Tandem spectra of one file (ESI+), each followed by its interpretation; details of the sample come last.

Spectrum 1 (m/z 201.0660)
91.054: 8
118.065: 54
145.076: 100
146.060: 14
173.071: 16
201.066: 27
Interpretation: The ion is C11H9N2O2+. Confidence 1.00. tR 2.8 min.
Peaks:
91.054: C7H7+
118.065: C8H8N+ (C3HNO2 lost)
145.076: C9H9N2+ (C2O2 lost)
146.060: C9H8NO+ (C2HNO lost)
173.071: C10H9N2O+ (CO lost)
201.066: precursor

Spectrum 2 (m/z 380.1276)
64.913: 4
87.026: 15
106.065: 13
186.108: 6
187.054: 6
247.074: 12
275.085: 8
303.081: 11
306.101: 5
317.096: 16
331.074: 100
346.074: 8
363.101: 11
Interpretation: Ion formula probably C17H22N3O5S+. Another ion of the same compound would help confirm this. Confidence 0.87. tR 2.1 min.
Peaks:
87.026: C4H7S+
106.065: C7H8N+
247.074: C9H15N2O4S+
275.085: C14H15N2O2S+
303.081: C15H15N2O3S+ (C2H7NO2 lost)
317.096: C16H17N2O3S+ (CH5NO2 lost)
331.074: C16H15N2O4S+ (CH7NO lost)
363.101: C17H19N2O5S+ (NH3 lost)

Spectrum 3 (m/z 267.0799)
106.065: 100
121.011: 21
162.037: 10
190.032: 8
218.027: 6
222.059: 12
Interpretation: Ion C12H15N2O3S+, likely [M+H]+ of C12H14N2O3S; structure open. Likely class: Carboxylic acids and derivatives. Confidence 0.87. tR 2.5 min.
Peaks:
106.065: C7H8N+
121.011: C7H5S+
162.037: C9H8NS+
190.032: C10H8NOS+ (C2H7NO2 lost)
218.027: C11H8NO2S+ (CH7NO lost)
222.059: C11H12NO2S+ (CH3NO lost)

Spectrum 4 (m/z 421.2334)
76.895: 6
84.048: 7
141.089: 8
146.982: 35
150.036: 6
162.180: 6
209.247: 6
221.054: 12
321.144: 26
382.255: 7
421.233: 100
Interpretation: Ion C18H39NaO7P+, likely [M+Na]+ of C18H39O7P; structure open. Likely class: Organic phosphoric acids and derivatives. Confidence 0.95. tR 5.4 min.
Peaks:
141.089: C6H14NaO2+
146.982: C2H5NaO4P+
221.054: C6H15NaO5P+
321.144: C12H27NaO6P+
421.233: precursor
Candidates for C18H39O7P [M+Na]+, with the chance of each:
0.16 Tri(butoxyethyl)phosphate, CCCCOCCOP(=O)(OCCOCCCC)OCCOCCCC
0.84 none of these

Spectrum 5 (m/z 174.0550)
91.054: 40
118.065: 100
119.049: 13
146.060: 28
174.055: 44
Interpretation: The ion is C10H8NO2+. Confidence 1.00. tR 2.1 min.
Peaks:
91.054: C7H7+ (C3HNO2 lost)
118.065: C8H8N+ (C2O2 lost)
119.049: C8H7O+ (C2HNO lost)
146.060: C9H8NO+ (CO lost)
174.055: precursor

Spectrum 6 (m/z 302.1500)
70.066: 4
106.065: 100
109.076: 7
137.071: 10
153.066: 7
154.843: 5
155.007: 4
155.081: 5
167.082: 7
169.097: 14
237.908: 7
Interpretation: Ion formula probably C16H20N3O3+. Confidence 0.70. tR 2.5 min.
Peaks:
70.066: C4H8N+
106.065: C7H8N+
109.076: C6H9N2+
137.071: C7H9N2O+
153.066: C7H9N2O2+
155.081: C7H11N2O2+
167.082: C8H11N2O2+
169.097: C8H13N2O2+

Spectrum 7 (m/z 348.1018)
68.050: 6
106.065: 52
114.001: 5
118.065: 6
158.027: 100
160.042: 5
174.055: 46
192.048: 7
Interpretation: Ion C16H18N3O4S+, likely [M+H]+ of C16H17N3O4S; structure open. Likely class: Lactams. Confidence 1.00. tR 2.2 min.
Peaks:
68.050: C4H6N+
106.065: C7H8N+
114.001: C4H4NOS+
118.065: C8H8N+
158.027: C6H8NO2S+
160.042: C6H10NO2S+
174.055: C10H8NO2+
192.048: C10H10NOS+

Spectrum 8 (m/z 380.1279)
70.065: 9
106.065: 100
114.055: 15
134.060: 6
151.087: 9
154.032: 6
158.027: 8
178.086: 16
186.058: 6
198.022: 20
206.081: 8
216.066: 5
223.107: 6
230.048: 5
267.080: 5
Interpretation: Ion C17H22N3O5S+, likely [M+H]+ of C17H21N3O5S; structure open. Likely class: Carboxylic acids and derivatives. Confidence 0.97. tR 2.6 min.
Peaks:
70.065: C4H8N+
106.065: C7H8N+
114.055: C5H8NO2+
134.060: C8H8NO+
151.087: C8H11N2O+
154.032: C7H8NOS+
158.027: C6H8NO2S+
178.086: C10H12NO2+
186.058: C8H12NO2S+
198.022: C8H8NO3S+
206.081: C11H12NO3+
216.066: C12H10NO3+
223.107: C11H15N2O3+
230.048: C9H12NO4S+
267.080: C12H15N2O3S+
Candidates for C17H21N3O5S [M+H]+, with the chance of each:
0.07 COC(=O)C(NC(=O)C(N)c1ccccc1)C1NC(C(=O)O)=C(C)CS1 (in silico)
0.06 COC1(NC(=O)C(N)c2ccccc2)C(=O)N2C(C(=O)O)C(C)(C)SC21
0.87 none of these

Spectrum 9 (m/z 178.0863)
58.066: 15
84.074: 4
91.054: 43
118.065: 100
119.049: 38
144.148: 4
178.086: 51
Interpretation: The ion is C10H12NO2+. Confidence 1.00. tR 2.5 min.
Peaks:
58.066: C3H8N+
91.054: C7H7+ (C3H5NO2 lost)
118.065: C8H8N+ (C2H4O2 lost)
119.049: C8H7O+ (C2H5NO lost)
178.086: precursor

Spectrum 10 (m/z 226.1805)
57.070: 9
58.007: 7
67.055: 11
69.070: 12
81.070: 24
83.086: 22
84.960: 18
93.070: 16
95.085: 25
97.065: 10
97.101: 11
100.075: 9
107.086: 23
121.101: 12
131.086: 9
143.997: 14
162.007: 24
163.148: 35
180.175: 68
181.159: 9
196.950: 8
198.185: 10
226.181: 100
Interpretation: The ion is C13H24NO2+. Confidence 1.00. tR 3.8 min.
Peaks:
57.070: C4H9+
67.055: C5H7+
69.070: C5H9+
81.070: C6H9+
83.086: C6H11+
93.070: C7H9+
95.085: C7H11+
97.065: C6H9O+
97.101: C7H13+
100.075: C5H10NO+
107.086: C8H11+
121.101: C9H13+
131.086: C10H11+ (C3H13NO2 lost)
163.148: C12H19+ (CH5NO2 lost)
180.175: C12H22N+ (CH2O2 lost)
181.159: C12H21O+ (CH3NO lost)
198.185: C12H24NO+ (CO lost)
226.181: precursor

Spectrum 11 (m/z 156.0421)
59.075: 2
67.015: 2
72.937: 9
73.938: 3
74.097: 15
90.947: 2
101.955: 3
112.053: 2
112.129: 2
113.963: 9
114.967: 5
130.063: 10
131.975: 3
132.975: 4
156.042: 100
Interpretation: No confident match or formula. tR 1.2 min.

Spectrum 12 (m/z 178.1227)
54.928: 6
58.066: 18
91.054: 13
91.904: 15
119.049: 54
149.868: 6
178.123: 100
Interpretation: The ion is C11H16NO+. Confidence 1.00. tR 0.3 min.
Peaks:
58.066: C3H8N+
91.054: C7H7+ (C4H9NO lost)
119.049: C8H7O+ (C3H9N lost)
178.123: precursor
Candidates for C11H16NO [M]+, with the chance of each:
0.34 (3-formylphenyl)methyl-trimethylazanium, C[N+](C)(C)Cc1cccc(C=O)c1
0.27 (2-formylphenyl)methyl-trimethylazanium, C[N+](C)(C)Cc1ccccc1C=O
0.16 trimethyl(phenacyl)azanium, C[N+](C)(C)CC(=O)c1ccccc1
0.04 (4-formylphenyl)methyl-trimethylazanium, C[N+](C)(C)Cc1ccc(C=O)cc1
0.19 none of these

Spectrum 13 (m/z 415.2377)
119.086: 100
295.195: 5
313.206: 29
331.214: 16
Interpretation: Not annotated. tR 6.3 min.

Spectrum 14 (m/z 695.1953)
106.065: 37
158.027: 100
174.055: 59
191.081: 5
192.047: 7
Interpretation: The ion is C32H35N6O8S2+. Likely class: Lactams. Confidence 0.98. tR 2.2 min.
Peaks:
106.065: C7H8N+
158.027: C6H8NO2S+
174.055: C10H8NO2+
191.081: C10H11N2O2+
192.047: C10H10NOS+

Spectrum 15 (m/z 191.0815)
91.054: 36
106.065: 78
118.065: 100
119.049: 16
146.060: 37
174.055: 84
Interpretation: The ion is C10H11N2O2+. Confidence 1.00. tR 2.1 min.
Peaks:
91.054: C7H7+
106.065: C7H8N+ (C3H3NO2 lost)
118.065: C8H8N+ (C2H3NO2 lost)
119.049: C8H7O+ (C2H4N2O lost)
146.060: C9H8NO+ (CH3NO lost)
174.055: C10H8NO2+ (NH3 lost)

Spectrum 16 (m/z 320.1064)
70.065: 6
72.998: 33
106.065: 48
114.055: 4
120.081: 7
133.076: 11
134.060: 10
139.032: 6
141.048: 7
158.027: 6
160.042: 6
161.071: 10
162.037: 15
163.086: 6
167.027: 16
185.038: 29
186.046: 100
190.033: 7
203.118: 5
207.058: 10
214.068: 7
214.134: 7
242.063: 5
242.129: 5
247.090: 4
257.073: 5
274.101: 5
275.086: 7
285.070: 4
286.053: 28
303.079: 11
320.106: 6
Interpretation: Ion C15H18N3O3S+, likely [M+H]+ of C15H17N3O3S; structure open. Confidence 0.88. tR 2.1 min.
Peaks:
70.065: C4H8N+
106.065: C7H8N+
114.055: C5H8NO2+
120.081: C8H10N+
133.076: C8H9N2+
134.060: C8H8NO+
139.032: C6H7N2S+
141.048: C6H9N2S+
158.027: C6H8NO2S+
160.042: C6H10NO2S+
161.071: C9H9N2O+
162.037: C9H8NS+
163.086: C9H11N2O+
167.027: C7H7N2OS+
185.038: C7H9N2O2S+
186.046: C7H10N2O2S+•
190.033: C10H8NOS+
203.118: C12H15N2O+
207.058: C10H11N2OS+
214.068: C13H12NS+
214.134: C13H16N3+
242.063: C14H12NOS+ (CH6N2O2 lost)
242.129: C14H16N3O+ (CH2O2S lost)
247.090: C13H15N2OS+ (C2H3NO2 lost)
274.101: C14H16N3OS+ (CH2O2 lost)
285.070: C15H13N2O2S+ (H2O + NH3 lost)
303.079: C15H15N2O3S+ (NH3 lost)
320.106: precursor

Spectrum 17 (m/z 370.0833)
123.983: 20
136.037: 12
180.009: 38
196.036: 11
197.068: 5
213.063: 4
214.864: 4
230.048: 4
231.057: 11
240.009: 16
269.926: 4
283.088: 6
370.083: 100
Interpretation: Ion C16H17N3NaO4S+, likely [M+Na]+ of C16H17N3O4S; structure open. Likely class: Lactams. Confidence 0.99. tR 2.1 min.
Peaks:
123.983: C3H3NNaOS+
136.037: C5H7NNaO2+
196.036: C10H7NNaO2+
197.068: C10H10N2NaO+
213.063: C10H10N2NaO2+
230.048: C9H12NO4S+
231.057: C10H12N2NaOS+
240.009: C11H7NNaO2S+
283.088: C14H16N2NaOS+ (C2HNO3 lost)
370.083: precursor

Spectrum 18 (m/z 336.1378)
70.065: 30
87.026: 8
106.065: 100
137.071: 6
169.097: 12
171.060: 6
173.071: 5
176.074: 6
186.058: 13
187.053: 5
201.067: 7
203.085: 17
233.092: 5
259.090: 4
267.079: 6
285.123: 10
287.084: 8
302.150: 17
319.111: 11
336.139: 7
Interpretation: Ion C16H22N3O3S+, likely [M+H]+ of C16H21N3O3S; structure open. Confidence 0.91. tR 2.4 min.
Peaks:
70.065: C4H8N+
87.026: C4H7S+
106.065: C7H8N+
137.071: C7H9N2O+
169.097: C8H13N2O2+
173.071: C10H9N2O+
176.074: C7H14NO2S+
186.058: C8H12NO2S+
203.085: C8H15N2O2S+
233.092: C12H13N2O3+
259.090: C14H15N2OS+ (C2H7NO2 lost)
267.079: C12H15N2O3S+ (C4H7N lost)
285.123: C16H17N2O3+ (H5NS lost)
287.084: C15H15N2O2S+ (CH7NO lost)
302.150: C16H20N3O3+ (H2S lost)
319.111: C16H19N2O3S+ (NH3 lost)
336.139: precursor

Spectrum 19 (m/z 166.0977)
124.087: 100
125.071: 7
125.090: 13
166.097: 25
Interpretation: Ion C8H12N3O+, likely [M+H]+ of C8H11N3O; structure open. Likely class: Organonitrogen compounds. Confidence 0.99. tR 7.4 min.
Peaks:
124.087: C6H10N3+ (C2H2O lost)
125.071: C6H9N2O+ (C2H3N lost)
166.097: precursor
Candidates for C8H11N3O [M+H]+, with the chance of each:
0.05 N-(4,6-dimethylpyrimidin-2-yl)acetamide, CC(=O)Nc1nc(C)cc(C)n1
0.05 N-(2,5-dimethylpyrimidin-4-yl)acetamide, CC(=O)Nc1nc(C)ncc1C (in silico)
0.90 none of these

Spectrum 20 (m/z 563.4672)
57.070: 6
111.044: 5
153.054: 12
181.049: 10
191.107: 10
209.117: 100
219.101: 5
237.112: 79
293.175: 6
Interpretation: The ion is C35H63O5+. Confidence 0.98. tR 8.2 min.
Peaks:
57.070: C4H9+
111.044: C6H7O2+
153.054: C8H9O3+
181.049: C9H9O4+
191.107: C12H15O2+
209.117: C12H17O3+
219.101: C13H15O3+
237.112: C13H17O4+
293.175: C17H25O4+

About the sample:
MS platform: Q Exactive
Drug class: beta-lactam
Treatment: Cephalexin
Method: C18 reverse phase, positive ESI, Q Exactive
Extract: methanol-water (1:1)
Material: drug tablet or capsule
Data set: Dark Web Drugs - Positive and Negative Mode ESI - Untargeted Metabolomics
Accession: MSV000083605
